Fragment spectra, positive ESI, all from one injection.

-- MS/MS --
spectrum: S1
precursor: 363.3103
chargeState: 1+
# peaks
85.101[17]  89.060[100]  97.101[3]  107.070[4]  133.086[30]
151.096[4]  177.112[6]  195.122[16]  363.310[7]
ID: Ion formula C20H43O5+; adduct and structure open. Class: Organooxygen compounds. Retention 6.6 min.
Annotated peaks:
  363.310 precursor
  195.122 C8H19O5+
  151.096 C6H15O4+
  107.070 C4H11O3+
  85.101 C6H13+

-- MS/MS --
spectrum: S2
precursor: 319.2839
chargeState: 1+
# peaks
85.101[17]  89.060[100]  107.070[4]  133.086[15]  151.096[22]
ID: Neutral formula C18H38O4 ([M+H]+); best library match Triethylene Glycol Monododecyl Ether, SMILES C(COCCO)OCCOCCCCCCCCCCCC. Chain, branch and double-bond positions are not determined. Retention 6.6 min.
Annotated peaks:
  151.096 C6H15O4+
  107.070 C4H11O3+
  85.101 C6H13+

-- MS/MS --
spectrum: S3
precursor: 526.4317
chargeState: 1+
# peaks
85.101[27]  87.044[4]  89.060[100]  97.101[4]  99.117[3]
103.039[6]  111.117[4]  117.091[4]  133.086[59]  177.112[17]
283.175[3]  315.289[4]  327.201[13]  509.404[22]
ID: Likely formula C27H56O8 ([M+NH4]+, ion C27H60NO8+). Class: Organooxygen compounds. Retention 6.5 min.
Chance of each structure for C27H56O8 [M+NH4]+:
  CCCCCCCCCCCCCOCCOCCOCCOCCOCCOCCOCCO: 0.19
  CCCCCCCCCCCC(C)OCCOCCOCCOCCOCCOCCOCCO (in silico): 0.10
  other: 0.71
Annotated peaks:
  509.404 C27H57O8+
  327.201 C14H31O8+
  111.117 C8H15+
  103.039 C4H7O3+
  97.101 C7H13+
  87.044 C4H7O2+
  85.101 C6H13+

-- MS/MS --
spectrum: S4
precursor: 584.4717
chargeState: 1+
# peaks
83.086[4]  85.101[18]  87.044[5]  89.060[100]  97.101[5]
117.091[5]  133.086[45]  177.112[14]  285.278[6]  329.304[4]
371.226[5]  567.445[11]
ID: Ion formula C30H66NO9+; adduct and structure open. Class: Organooxygen compounds. Retention 6.3 min.
Annotated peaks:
  567.445 C30H63O9+
  371.226 C16H35O9+
  285.278 C18H37O2+
  177.112 C8H17O4+
  133.086 C6H13O3+
  117.091 C6H13O2+
  97.101 C7H13+
  89.060 C4H9O2+
  87.044 C4H7O2+
  85.101 C6H13+

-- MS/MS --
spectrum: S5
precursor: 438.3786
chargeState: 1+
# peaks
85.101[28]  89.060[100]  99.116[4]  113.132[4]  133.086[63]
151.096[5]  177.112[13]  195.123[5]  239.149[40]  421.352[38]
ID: Likely formula C23H48O6 ([M+NH4]+, ion C23H52NO6+). Class: Organooxygen compounds. Retention 6.7 min.
Chance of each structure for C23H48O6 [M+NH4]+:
  2-[2-[2-[2-(2-tridecoxyethoxy)ethoxy]ethoxy]ethoxy]ethanol, CCCCCCCCCCCCCOCCOCCOCCOCCOCCO: 0.30
  other: 0.70
Annotated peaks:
  421.352 C23H49O6+
  239.149 C10H23O6+
  195.123 C8H19O5+
  151.096 C6H15O4+
  99.116 C7H15+
  85.101 C6H13+

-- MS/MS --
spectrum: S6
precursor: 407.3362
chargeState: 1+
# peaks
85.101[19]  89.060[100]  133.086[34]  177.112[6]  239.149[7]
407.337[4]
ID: [M+H]+, C22H46O6, CCCCCCCCCCCCOCCOCCOCCOCCOCCO, Laureth-5 [level 2] Branching and double-bond position are not determined by this spectrum. Retention 6.6 min.
Annotated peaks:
  407.337 precursor
  239.149 C10H23O6+
  85.101 C6H13+

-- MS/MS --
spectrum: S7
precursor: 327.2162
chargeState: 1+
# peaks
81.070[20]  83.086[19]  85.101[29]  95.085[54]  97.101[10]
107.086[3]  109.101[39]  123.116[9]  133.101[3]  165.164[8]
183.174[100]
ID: Tentative composition C18H31O5+. Retention 6.8 min.
Annotated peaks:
  183.174 C12H23O+
  165.164 C12H21+
  123.116 C9H15+
  109.101 C8H13+
  97.101 C7H13+
  95.085 C7H11+
  85.101 C6H13+
  83.086 C6H11+
  81.070 C6H9+

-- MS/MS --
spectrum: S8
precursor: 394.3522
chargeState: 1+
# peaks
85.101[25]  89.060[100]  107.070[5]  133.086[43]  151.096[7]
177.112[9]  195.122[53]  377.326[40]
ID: Likely formula C21H44O5 ([M+NH4]+, ion C21H48NO5+). Class: Organooxygen compounds. Retention 6.8 min.
Chance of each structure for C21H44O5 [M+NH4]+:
  2-[2-[2-(2-tridecoxyethoxy)ethoxy]ethoxy]ethanol, CCCCCCCCCCCCCOCCOCCOCCOCCO: 0.13
  2-[2-[2-(2-tridecan-7-yloxyethoxy)ethoxy]ethoxy]ethanol, CCCCCCC(CCCCCC)OCCOCCOCCOCCO: 0.06
  CCCCCCCCCCCC(C)OCCOCCOCCOCCO (in silico): 0.04
  other: 0.77
Annotated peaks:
  377.326 C21H45O5+
  195.122 C8H19O5+
  151.096 C6H15O4+
  107.070 C4H11O3+
  85.101 C6H13+

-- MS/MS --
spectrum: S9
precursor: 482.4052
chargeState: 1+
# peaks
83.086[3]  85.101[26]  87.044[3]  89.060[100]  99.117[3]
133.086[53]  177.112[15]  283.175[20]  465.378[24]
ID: Likely formula C25H52O7 ([M+NH4]+, ion C25H56NO7+). Class: Organooxygen compounds. Retention 6.6 min.
Chance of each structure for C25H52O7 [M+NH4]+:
  CCCCCCCCCCCCCOCCOCCOCCOCCOCCOCCO: 0.30
  CC(C)CCCCCCCCCCOCCOCCOCCOCCOCCOCCO: 0.09
  other: 0.61
Annotated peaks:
  465.378 C25H53O7+
  283.175 C12H27O7+
  85.101 C6H13+

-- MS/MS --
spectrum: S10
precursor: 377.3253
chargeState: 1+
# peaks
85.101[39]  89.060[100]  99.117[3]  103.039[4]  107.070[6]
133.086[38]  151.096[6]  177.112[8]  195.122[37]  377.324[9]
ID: Ion formula C21H45O5+; adduct and structure open. Class: Organooxygen compounds. Retention 6.7 min.
Annotated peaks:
  377.324 precursor
  195.122 C8H19O5+
  151.096 C6H15O4+
  107.070 C4H11O3+
  85.101 C6H13+

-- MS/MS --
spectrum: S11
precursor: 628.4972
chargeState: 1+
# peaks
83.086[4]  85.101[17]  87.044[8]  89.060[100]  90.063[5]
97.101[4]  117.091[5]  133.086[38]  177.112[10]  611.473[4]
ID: Level 3: related to the [M+NH4]+ ion of Polidocanol, CCCCCCCCCCCCOCCOCCOCCOCCOCCOCCOCCOCCOCCO, with +C2H4 (+28.0313 Da). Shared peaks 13, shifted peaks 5. Formula C32H66O10, [M+NH4]+. Likely change: C2H4 more (chain two carbons longer, or two methyls). The link is tentative. Retention 6.5 min.
Annotated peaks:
  611.473 C32H67O10+
  177.112 C8H17O4+
  133.086 C6H13O3+
  117.091 C6H13O2+
  97.101 C7H13+
  89.060 C4H9O2+
  87.044 C4H7O2+
  85.101 C6H13+
  83.086 C6H11+

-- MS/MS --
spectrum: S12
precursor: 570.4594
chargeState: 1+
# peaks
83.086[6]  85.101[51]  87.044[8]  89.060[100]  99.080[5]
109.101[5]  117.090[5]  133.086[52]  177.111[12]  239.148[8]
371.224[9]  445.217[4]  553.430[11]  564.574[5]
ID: Likely formula C29H60O9 ([M+NH4]+, ion C29H64NO9+). Class: Organooxygen compounds. Retention 6.8 min.
Chance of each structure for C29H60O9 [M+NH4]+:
  CCCCCCCCCCCCCOCCOCCOCCOCCOCCOCCOCCOCCO: 0.30
  CC(C)CCCCCCCCCCOCCOCCOCCOCCOCCOCCOCCOCCO: 0.07
  other: 0.63
Annotated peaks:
  553.430 C29H61O9+
  239.148 C10H23O6+
  177.111 C8H17O4+
  133.086 C6H13O3+
  117.090 C6H13O2+
  109.101 C8H13+
  99.080 C6H11O+
  89.060 C4H9O2+
  87.044 C4H7O2+
  85.101 C6H13+
  83.086 C6H11+

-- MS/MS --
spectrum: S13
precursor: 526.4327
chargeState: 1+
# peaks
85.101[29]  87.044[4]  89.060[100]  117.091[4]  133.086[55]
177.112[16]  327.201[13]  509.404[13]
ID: Likely formula C27H56O8 ([M+NH4]+, ion C27H60NO8+). Class: Organooxygen compounds. Retention 6.6 min.
Chance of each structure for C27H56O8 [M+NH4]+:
  CCCCCCCCCCCCCOCCOCCOCCOCCOCCOCCOCCO: 0.19
  CCCCCCCCCCCC(C)OCCOCCOCCOCCOCCOCCOCCO (in silico): 0.10
  other: 0.71
Annotated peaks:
  509.404 C27H57O8+
  327.201 C14H31O8+
  85.101 C6H13+

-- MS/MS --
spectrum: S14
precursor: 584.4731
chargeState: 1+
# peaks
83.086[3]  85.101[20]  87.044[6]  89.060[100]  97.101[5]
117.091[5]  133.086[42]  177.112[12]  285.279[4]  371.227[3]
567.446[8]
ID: Ion formula C30H66NO9+; adduct and structure open. Class: Organooxygen compounds. Retention 6.5 min.
Annotated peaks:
  567.446 C30H63O9+
  285.279 C18H37O2+
  177.112 C8H17O4+
  133.086 C6H13O3+
  117.091 C6H13O2+
  97.101 C7H13+
  89.060 C4H9O2+
  87.044 C4H7O2+
  85.101 C6H13+

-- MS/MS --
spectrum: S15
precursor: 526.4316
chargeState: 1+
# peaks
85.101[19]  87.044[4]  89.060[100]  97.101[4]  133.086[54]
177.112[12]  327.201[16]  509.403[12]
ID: Likely formula C27H56O8 ([M+NH4]+, ion C27H60NO8+). Class: Organooxygen compounds. Retention 6.8 min.
Chance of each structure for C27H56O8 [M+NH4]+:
  CCCCCCCCCCCCCOCCOCCOCCOCCOCCOCCOCCO: 0.19
  CCCCCCCCCCCC(C)OCCOCCOCCOCCOCCOCCOCCO (in silico): 0.10
  other: 0.71
Annotated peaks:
  509.403 C27H57O8+
  327.201 C14H31O8+
  85.101 C6H13+

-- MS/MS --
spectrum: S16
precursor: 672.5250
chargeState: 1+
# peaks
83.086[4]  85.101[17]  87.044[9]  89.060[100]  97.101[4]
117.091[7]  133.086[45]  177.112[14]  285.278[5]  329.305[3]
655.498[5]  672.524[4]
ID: Likely formula C34H70O11 ([M+NH4]+, ion C34H74NO11+). Class: Organooxygen compounds. Retention 6.4 min.
Chance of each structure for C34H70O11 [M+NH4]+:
  CCCCCCCCCCCCCCOCCOCCOCCOCCOCCOCCOCCOCCOCCOCCO: 0.50
  other: 0.50
Annotated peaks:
  672.524 precursor
  655.498 C34H71O11+
  285.278 C18H37O2+
  177.112 C8H17O4+
  133.086 C6H13O3+
  117.091 C6H13O2+
  97.101 C7H13+
  89.060 C4H9O2+
  87.044 C4H7O2+
  85.101 C6H13+

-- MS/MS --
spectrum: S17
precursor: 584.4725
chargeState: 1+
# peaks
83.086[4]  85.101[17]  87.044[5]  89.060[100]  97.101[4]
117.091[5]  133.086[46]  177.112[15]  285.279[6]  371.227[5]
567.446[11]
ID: Ion formula C30H66NO9+; adduct and structure open. Class: Organooxygen compounds. Retention 6.4 min.
Annotated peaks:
  567.446 C30H63O9+
  371.227 C16H35O9+
  285.279 C18H37O2+
  177.112 C8H17O4+
  133.086 C6H13O3+
  117.091 C6H13O2+
  97.101 C7H13+
  89.060 C4H9O2+
  87.044 C4H7O2+
  85.101 C6H13+
  83.086 C6H11+

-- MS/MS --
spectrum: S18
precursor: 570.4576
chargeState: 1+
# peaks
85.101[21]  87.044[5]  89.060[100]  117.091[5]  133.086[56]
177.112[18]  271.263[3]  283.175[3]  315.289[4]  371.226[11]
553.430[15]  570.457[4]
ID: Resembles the [M+NH4]+ spectrum of Polidocanol (CCCCCCCCCCCCOCCOCCOCCOCCOCCOCCOCCOCCOCCO, m/z 600.4681); the precursor differs by -CH2O. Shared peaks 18, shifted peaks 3. Formula C29H60O9, [M+NH4]+. The scaffold is a hypothesis. Retention 6.6 min.
Annotated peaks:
  570.457 precursor
  553.430 C29H61O9+
  283.175 C12H27O7+
  271.263 C17H35O2+
  177.112 C8H17O4+
  133.086 C6H13O3+
  117.091 C6H13O2+
  89.060 C4H9O2+
  87.044 C4H7O2+
  85.101 C6H13+

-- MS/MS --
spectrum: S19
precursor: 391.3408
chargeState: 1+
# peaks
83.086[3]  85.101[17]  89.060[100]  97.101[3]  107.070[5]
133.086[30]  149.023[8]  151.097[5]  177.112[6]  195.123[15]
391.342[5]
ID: Ion formula C22H47O5+; adduct and structure open. Class: Organooxygen compounds. Retention 6.4 min.
Annotated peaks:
  391.342 precursor
  195.123 C8H19O5+
  151.097 C6H15O4+
  107.070 C4H11O3+
  85.101 C6H13+

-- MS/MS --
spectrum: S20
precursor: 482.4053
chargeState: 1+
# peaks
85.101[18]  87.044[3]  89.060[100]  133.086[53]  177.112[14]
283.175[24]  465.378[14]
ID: Likely formula C25H52O7 ([M+NH4]+, ion C25H56NO7+). Class: Organooxygen compounds. Retention 6.8 min.
Chance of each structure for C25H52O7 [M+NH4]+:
  CCCCCCCCCCCCCOCCOCCOCCOCCOCCOCCO: 0.30
  CC(C)CCCCCCCCCCOCCOCCOCCOCCOCCOCCO: 0.09
  other: 0.61
Annotated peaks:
  465.378 C25H53O7+
  283.175 C12H27O7+
  85.101 C6H13+

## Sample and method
Species named by the depositors: Homo sapiens
Instrument: Q Exactive
Preparation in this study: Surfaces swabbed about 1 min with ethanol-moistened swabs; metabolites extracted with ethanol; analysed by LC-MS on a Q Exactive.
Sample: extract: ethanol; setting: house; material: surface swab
Dataset: Homechem LCMS data
Repository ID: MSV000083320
